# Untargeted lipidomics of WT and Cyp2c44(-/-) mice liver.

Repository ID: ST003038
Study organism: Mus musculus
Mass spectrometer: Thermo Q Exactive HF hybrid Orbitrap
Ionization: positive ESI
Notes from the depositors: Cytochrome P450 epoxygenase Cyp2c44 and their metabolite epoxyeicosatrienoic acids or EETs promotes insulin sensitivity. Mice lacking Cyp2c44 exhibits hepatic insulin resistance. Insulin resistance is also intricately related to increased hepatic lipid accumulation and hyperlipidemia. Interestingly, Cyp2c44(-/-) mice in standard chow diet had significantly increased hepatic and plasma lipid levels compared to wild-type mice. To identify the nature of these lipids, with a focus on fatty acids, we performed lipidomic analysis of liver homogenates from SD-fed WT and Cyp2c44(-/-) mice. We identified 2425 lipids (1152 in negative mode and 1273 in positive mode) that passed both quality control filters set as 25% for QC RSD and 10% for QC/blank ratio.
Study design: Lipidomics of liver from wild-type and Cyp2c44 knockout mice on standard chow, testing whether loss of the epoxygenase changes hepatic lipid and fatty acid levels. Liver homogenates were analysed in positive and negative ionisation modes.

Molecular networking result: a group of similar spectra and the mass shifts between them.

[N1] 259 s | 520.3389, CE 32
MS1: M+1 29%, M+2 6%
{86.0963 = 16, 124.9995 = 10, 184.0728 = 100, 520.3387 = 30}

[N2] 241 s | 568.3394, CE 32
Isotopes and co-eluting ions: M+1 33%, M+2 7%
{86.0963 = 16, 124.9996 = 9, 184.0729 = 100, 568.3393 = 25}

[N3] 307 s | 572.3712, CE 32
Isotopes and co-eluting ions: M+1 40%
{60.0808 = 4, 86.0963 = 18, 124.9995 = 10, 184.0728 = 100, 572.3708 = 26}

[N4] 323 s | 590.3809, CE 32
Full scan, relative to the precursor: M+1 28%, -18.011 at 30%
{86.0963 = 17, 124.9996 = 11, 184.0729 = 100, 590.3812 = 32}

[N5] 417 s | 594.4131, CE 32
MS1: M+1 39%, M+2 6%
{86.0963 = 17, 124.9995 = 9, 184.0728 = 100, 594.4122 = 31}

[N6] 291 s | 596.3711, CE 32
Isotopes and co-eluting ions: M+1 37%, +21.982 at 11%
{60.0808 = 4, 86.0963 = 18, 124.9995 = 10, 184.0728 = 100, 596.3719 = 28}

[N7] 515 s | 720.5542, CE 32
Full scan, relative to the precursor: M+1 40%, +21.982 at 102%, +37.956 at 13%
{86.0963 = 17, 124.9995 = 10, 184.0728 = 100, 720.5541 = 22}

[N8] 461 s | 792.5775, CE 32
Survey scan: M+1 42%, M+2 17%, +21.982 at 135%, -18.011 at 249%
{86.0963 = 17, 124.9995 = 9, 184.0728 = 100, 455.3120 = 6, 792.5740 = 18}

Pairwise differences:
N1 to N4: +70.0420, +C4H6O
N2 to N4: +22.0415, +H6O
N3 to N4: +18.0097, +H2O
N4 to N7: +130.1733, +C9H22
N4 to N8: +202.1966, +C12H26O2
N1 to N6: +76.0322, +C6H4
N3 to N5: +22.0419, +H6O

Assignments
N4: Lipid PC 22:2 (C30H56NO8P, [M+H]+); chains and positions are not fixed.
N1: [M+H]+ of LPC 18:2, C26H50NO7P (rule-based lipid annotation).
N2: LPC 22:6, C30H50NO7P, [M+H]+ (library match).
N3: Level 3: LPC 22:4 | C30H54NO7P | [M+H]+.
N7: PC 31:0, C39H78NO8P, [M+H]+; phosphatidylcholine by its class-specific fragments. Only the total of carbons and double bonds is known.
N8: Lipid PC 34:1;O2 (C42H82NO10P, [M+H]+); chains and positions are not fixed.
N6: C32H54NO7P, seen as [M+H]+: LPC 24:6.
N5: Peaks explained: 184.0728 C5H15NO4P+, 124.9995 C2H6O4P+, 86.0963 C5H12N+. Likely formula C30H60NO8P ([M+H]+, ion C30H61NO8P+). Class: Glycerophospholipids. Confidence 0.93.
